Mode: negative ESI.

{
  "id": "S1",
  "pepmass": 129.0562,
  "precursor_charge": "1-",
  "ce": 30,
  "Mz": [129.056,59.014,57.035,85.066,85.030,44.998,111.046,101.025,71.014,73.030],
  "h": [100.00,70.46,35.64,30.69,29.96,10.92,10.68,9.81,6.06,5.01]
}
The ion is C6H9O3-. Estimated probability 1.00. Observed at 1.4 min.
Peak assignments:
- 44.998 CHO2- (loss of C5H8O)
- 57.035 C3H5O- (loss of C3H4O2)
- 59.014 C2H3O2- (loss of C4H6O)
- 71.014 C3H3O2- (loss of C3H6O)
- 73.030 C3H5O2- (loss of C3H4O)
- 85.030 C4H5O2- (loss of C2H4O)
- 85.066 C5H9O- (loss of CO2)
- 101.025 C4H5O3- (loss of C2H4)
- 111.046 C6H7O2- (loss of H2O)
- 129.056 C6H9O3- precursor

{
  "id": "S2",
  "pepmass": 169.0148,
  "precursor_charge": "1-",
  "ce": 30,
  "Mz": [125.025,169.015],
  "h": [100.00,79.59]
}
The ion is C7H5O5-. Estimated probability 1.00. Observed at 1.4 min.
Peak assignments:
- 125.025 C6H5O3- (loss of CO2)
- 169.015 C7H5O5- precursor

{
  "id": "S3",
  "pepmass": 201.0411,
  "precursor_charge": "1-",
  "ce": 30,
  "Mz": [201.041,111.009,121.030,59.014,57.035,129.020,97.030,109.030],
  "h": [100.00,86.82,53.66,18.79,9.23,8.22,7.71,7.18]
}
The ion is C8H9O6-. Estimated probability 0.99. Observed at 1.4 min.
Chance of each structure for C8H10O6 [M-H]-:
- 3-ethoxycarbonylpent-2-enedioic acid, CCOC(=O)C(=CC(=O)O)CC(=O)O (0.16)
- something else (0.84)
Peak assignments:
- 57.035 C3H5O-
- 59.014 C2H3O2-
- 97.030 C5H5O2-
- 109.030 C6H5O2- (loss of C2H4O4)
- 111.009 C5H3O3- (loss of C3H6O3)
- 121.030 C7H5O2- (loss of CH4O4)
- 129.020 C5H5O4- (loss of C3H4O2)
- 201.041 C8H9O6- precursor

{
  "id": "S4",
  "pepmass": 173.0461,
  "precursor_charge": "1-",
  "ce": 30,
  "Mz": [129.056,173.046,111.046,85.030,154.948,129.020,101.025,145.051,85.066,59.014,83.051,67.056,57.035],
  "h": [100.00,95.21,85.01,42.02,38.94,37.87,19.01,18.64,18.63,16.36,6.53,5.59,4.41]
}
The ion is C7H9O5-. Estimated probability 1.00. Observed at 1.4 min.
Peak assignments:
- 57.035 C3H5O-
- 59.014 C2H3O2-
- 67.056 C5H7-
- 83.051 C5H7O- (loss of C2H2O4)
- 85.030 C4H5O2- (loss of C3H4O3)
- 85.066 C5H9O- (loss of C2O4)
- 101.025 C4H5O3- (loss of C3H4O2)
- 111.046 C6H7O2- (loss of CH2O3)
- 129.020 C5H5O4- (loss of C2H4O)
- 129.056 C6H9O3- (loss of CO2)
- 145.051 C6H9O4- (loss of CO)
- 173.046 C7H9O5- precursor

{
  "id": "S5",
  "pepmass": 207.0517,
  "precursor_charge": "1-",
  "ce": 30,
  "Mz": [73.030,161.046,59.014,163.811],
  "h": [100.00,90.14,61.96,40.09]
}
The ion is C7H11O7-. Estimated probability 1.00. Observed at 1.4 min.
Peak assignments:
- 59.014 C2H3O2-
- 73.030 C3H5O2-
- 161.046 C6H9O5- (loss of CH2O2)

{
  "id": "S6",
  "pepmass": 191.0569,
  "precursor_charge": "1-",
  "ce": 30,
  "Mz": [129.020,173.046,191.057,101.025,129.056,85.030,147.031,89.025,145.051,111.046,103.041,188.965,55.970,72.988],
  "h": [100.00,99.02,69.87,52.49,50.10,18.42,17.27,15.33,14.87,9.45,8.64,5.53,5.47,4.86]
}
The ion is C7H11O6-. Estimated probability 1.00. Observed at 1.4 min.
Peak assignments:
- 85.030 C4H5O2-
- 89.025 C3H5O3-
- 101.025 C4H5O3- (loss of C3H6O3)
- 103.041 C4H7O3- (loss of C3H4O3)
- 111.046 C6H7O2- (loss of CH4O4)
- 129.020 C5H5O4- (loss of C2H6O2)
- 129.056 C6H9O3- (loss of CH2O3)
- 145.051 C6H9O4- (loss of CH2O2)
- 147.031 C5H7O5- (loss of C2H4O)
- 173.046 C7H9O5- (loss of H2O)
- 191.057 C7H11O6- precursor

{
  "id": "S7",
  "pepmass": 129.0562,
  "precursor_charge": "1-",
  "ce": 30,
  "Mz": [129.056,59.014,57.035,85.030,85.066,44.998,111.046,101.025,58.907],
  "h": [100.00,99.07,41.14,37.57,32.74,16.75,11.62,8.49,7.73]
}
The ion is C6H9O3-. Estimated probability 1.00. Observed at 1.4 min.
Peak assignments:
- 44.998 CHO2- (loss of C5H8O)
- 57.035 C3H5O- (loss of C3H4O2)
- 59.014 C2H3O2- (loss of C4H6O)
- 85.030 C4H5O2- (loss of C2H4O)
- 85.066 C5H9O- (loss of CO2)
- 101.025 C4H5O3- (loss of C2H4)
- 111.046 C6H7O2- (loss of H2O)
- 129.056 C6H9O3- precursor

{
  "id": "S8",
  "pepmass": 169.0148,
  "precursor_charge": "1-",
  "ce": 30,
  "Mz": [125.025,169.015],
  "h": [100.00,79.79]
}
Ion C7H5O5-, likely [M-H]- of C7H6O5; structure open. Estimated probability 0.91. Observed at 1.5 min.
Chance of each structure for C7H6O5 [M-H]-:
- Phloroglucinol carboxylic acid, O=C(O)c1c(O)cc(O)cc1O (0.30)
- Gallic acid, O=C(O)c1cc(O)c(O)c(O)c1 (0.09)
- something else (0.61)
Peak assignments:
- 125.025 C6H5O3- (loss of CO2)
- 169.015 C7H5O5- precursor

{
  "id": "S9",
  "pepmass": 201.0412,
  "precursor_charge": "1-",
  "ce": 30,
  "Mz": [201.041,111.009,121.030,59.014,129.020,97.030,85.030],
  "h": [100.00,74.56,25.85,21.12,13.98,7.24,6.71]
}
The ion is C8H9O6-. Estimated probability 1.00. Observed at 1.5 min.
Peak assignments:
- 59.014 C2H3O2-
- 85.030 C4H5O2-
- 97.030 C5H5O2-
- 111.009 C5H3O3- (loss of C3H6O3)
- 121.030 C7H5O2- (loss of CH4O4)
- 129.020 C5H5O4- (loss of C3H4O2)
- 201.041 C8H9O6- precursor

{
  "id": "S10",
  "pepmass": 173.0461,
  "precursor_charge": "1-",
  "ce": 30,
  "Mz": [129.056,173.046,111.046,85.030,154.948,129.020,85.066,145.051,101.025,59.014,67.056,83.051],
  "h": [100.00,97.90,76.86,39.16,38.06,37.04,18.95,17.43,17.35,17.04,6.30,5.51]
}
The ion is C7H9O5-. Estimated probability 1.00. Observed at 1.5 min.
Peak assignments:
- 59.014 C2H3O2-
- 67.056 C5H7-
- 83.051 C5H7O- (loss of C2H2O4)
- 85.030 C4H5O2- (loss of C3H4O3)
- 85.066 C5H9O- (loss of C2O4)
- 101.025 C4H5O3- (loss of C3H4O2)
- 111.046 C6H7O2- (loss of CH2O3)
- 129.020 C5H5O4- (loss of C2H4O)
- 129.056 C6H9O3- (loss of CO2)
- 145.051 C6H9O4- (loss of CO)
- 173.046 C7H9O5- precursor

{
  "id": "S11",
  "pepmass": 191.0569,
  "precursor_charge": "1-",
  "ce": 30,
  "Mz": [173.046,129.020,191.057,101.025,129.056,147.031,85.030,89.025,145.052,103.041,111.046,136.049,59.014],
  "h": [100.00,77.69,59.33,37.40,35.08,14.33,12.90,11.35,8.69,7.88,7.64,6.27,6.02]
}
The ion is C7H11O6-. Estimated probability 1.00. Observed at 1.5 min.
Peak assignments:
- 59.014 C2H3O2-
- 85.030 C4H5O2-
- 89.025 C3H5O3-
- 101.025 C4H5O3- (loss of C3H6O3)
- 103.041 C4H7O3- (loss of C3H4O3)
- 111.046 C6H7O2- (loss of CH4O4)
- 129.020 C5H5O4- (loss of C2H6O2)
- 129.056 C6H9O3- (loss of CH2O3)
- 145.052 C6H9O4- (loss of CH2O2)
- 147.031 C5H7O5- (loss of C2H4O)
- 173.046 C7H9O5- (loss of H2O)
- 191.057 C7H11O6- precursor

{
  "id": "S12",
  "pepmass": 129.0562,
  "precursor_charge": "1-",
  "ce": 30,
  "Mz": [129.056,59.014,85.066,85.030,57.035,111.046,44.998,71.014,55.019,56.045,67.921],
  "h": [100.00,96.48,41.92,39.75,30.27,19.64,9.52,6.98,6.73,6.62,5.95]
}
The ion is C6H9O3-. Estimated probability 1.00. Observed at 1.5 min.
Peak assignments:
- 44.998 CHO2- (loss of C5H8O)
- 55.019 C3H3O- (loss of C3H6O2)
- 57.035 C3H5O- (loss of C3H4O2)
- 59.014 C2H3O2- (loss of C4H6O)
- 71.014 C3H3O2- (loss of C3H6O)
- 85.030 C4H5O2- (loss of C2H4O)
- 85.066 C5H9O- (loss of CO2)
- 111.046 C6H7O2- (loss of H2O)
- 129.056 C6H9O3- precursor

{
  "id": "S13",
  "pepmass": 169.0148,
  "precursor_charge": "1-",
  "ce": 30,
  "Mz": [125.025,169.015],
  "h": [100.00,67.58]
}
The ion is C7H5O5-. Estimated probability 1.00. Observed at 1.5 min.
Peak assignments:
- 125.025 C6H5O3- (loss of CO2)
- 169.015 C7H5O5- precursor

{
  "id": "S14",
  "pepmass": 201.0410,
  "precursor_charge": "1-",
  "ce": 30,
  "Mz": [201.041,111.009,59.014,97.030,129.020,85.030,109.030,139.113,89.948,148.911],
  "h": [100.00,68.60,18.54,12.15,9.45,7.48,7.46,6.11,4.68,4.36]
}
The ion is C8H9O6-. Estimated probability 1.00. Observed at 1.5 min.
Peak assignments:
- 59.014 C2H3O2-
- 85.030 C4H5O2-
- 97.030 C5H5O2-
- 109.030 C6H5O2- (loss of C2H4O4)
- 111.009 C5H3O3- (loss of C3H6O3)
- 129.020 C5H5O4- (loss of C3H4O2)
- 201.041 C8H9O6- precursor

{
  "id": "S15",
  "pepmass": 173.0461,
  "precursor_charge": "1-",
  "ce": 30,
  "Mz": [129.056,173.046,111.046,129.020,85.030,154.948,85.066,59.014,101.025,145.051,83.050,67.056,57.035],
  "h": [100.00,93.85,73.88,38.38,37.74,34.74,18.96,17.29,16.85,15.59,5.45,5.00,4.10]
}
The ion is C7H9O5-. Estimated probability 1.00. Observed at 1.6 min.
Peak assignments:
- 57.035 C3H5O-
- 59.014 C2H3O2-
- 67.056 C5H7-
- 83.050 C5H7O- (loss of C2H2O4)
- 85.030 C4H5O2- (loss of C3H4O3)
- 85.066 C5H9O- (loss of C2O4)
- 101.025 C4H5O3- (loss of C3H4O2)
- 111.046 C6H7O2- (loss of CH2O3)
- 129.020 C5H5O4- (loss of C2H4O)
- 129.056 C6H9O3- (loss of CO2)
- 145.051 C6H9O4- (loss of CO)
- 173.046 C7H9O5- precursor

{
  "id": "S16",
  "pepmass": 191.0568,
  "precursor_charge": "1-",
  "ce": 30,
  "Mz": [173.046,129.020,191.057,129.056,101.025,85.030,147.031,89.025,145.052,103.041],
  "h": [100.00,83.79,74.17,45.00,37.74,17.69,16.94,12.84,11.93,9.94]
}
The ion is C7H11O6-. Estimated probability 1.00. Observed at 1.6 min.
Peak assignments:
- 85.030 C4H5O2-
- 89.025 C3H5O3-
- 101.025 C4H5O3- (loss of C3H6O3)
- 103.041 C4H7O3- (loss of C3H4O3)
- 129.020 C5H5O4- (loss of C2H6O2)
- 129.056 C6H9O3- (loss of CH2O3)
- 145.052 C6H9O4- (loss of CH2O2)
- 147.031 C5H7O5- (loss of C2H4O)
- 173.046 C7H9O5- (loss of H2O)
- 191.057 C7H11O6- precursor

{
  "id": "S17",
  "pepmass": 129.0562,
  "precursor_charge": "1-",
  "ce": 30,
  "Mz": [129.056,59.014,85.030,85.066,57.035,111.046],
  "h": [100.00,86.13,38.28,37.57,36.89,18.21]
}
The ion is C6H9O3-. Estimated probability 1.00. Observed at 1.6 min.
Peak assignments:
- 57.035 C3H5O- (loss of C3H4O2)
- 59.014 C2H3O2- (loss of C4H6O)
- 85.030 C4H5O2- (loss of C2H4O)
- 85.066 C5H9O- (loss of CO2)
- 111.046 C6H7O2- (loss of H2O)
- 129.056 C6H9O3- precursor

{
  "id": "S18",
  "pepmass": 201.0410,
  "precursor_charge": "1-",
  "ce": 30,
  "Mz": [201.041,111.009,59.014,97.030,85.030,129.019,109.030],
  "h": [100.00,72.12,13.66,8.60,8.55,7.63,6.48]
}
The ion is C8H9O6-. Estimated probability 0.99. Observed at 1.6 min.
Chance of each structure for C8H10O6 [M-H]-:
- 3-ethoxycarbonylpent-2-enedioic acid, CCOC(=O)C(=CC(=O)O)CC(=O)O (0.17)
- something else (0.83)
Peak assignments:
- 59.014 C2H3O2-
- 85.030 C4H5O2-
- 97.030 C5H5O2-
- 109.030 C6H5O2- (loss of C2H4O4)
- 111.009 C5H3O3- (loss of C3H6O3)
- 129.019 C5H5O4- (loss of C3H4O2)
- 201.041 C8H9O6- precursor

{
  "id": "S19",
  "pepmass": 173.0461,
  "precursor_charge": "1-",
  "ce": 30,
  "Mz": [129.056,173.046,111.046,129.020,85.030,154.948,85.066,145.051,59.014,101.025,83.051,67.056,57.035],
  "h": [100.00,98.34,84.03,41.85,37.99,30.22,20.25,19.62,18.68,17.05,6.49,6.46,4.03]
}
The ion is C7H9O5-. Estimated probability 1.00. Observed at 1.6 min.
Peak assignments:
- 57.035 C3H5O-
- 59.014 C2H3O2-
- 67.056 C5H7-
- 83.051 C5H7O- (loss of C2H2O4)
- 85.030 C4H5O2- (loss of C3H4O3)
- 85.066 C5H9O- (loss of C2O4)
- 101.025 C4H5O3- (loss of C3H4O2)
- 111.046 C6H7O2- (loss of CH2O3)
- 129.020 C5H5O4- (loss of C2H4O)
- 129.056 C6H9O3- (loss of CO2)
- 145.051 C6H9O4- (loss of CO)
- 173.046 C7H9O5- precursor

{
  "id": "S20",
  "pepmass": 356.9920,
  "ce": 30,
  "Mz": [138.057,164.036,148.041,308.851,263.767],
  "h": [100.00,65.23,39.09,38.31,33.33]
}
No annotation. Observed at 1.6 min.

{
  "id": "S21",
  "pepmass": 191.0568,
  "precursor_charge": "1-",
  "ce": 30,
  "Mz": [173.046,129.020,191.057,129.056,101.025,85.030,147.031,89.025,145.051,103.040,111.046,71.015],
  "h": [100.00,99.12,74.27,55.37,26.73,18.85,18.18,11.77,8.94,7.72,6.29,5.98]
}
The ion is C7H11O6-. Estimated probability 1.00. Observed at 1.6 min.
Peak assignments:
- 71.015 C3H3O2-
- 85.030 C4H5O2-
- 89.025 C3H5O3-
- 101.025 C4H5O3- (loss of C3H6O3)
- 103.040 C4H7O3- (loss of C3H4O3)
- 111.046 C6H7O2- (loss of CH4O4)
- 129.020 C5H5O4- (loss of C2H6O2)
- 129.056 C6H9O3- (loss of CH2O3)
- 145.051 C6H9O4- (loss of CH2O2)
- 147.031 C5H7O5- (loss of C2H4O)
- 173.046 C7H9O5- (loss of H2O)
- 191.057 C7H11O6- precursor

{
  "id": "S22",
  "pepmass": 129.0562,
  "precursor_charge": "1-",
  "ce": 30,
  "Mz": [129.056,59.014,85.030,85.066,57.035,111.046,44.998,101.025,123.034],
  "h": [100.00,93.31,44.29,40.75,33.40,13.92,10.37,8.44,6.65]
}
The ion is C6H9O3-. Estimated probability 1.00. Observed at 1.6 min.
Peak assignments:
- 44.998 CHO2- (loss of C5H8O)
- 57.035 C3H5O- (loss of C3H4O2)
- 59.014 C2H3O2- (loss of C4H6O)
- 85.030 C4H5O2- (loss of C2H4O)
- 85.066 C5H9O- (loss of CO2)
- 101.025 C4H5O3- (loss of C2H4)
- 111.046 C6H7O2- (loss of H2O)
- 129.056 C6H9O3- precursor

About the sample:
Mass spectrometer: Thermo Orbitrap Exploris 120
Run details: strain: isolate BR2; material: sterilized milk culture; group: thermophile; method: negative ion mode; treatment: thermophilic isolate inoculated, 55 C for 48 hours; chromatography: Reversed phase; ACQUITY UPLC HSS T3 (150 x 2.1mm,1.8um)
Title: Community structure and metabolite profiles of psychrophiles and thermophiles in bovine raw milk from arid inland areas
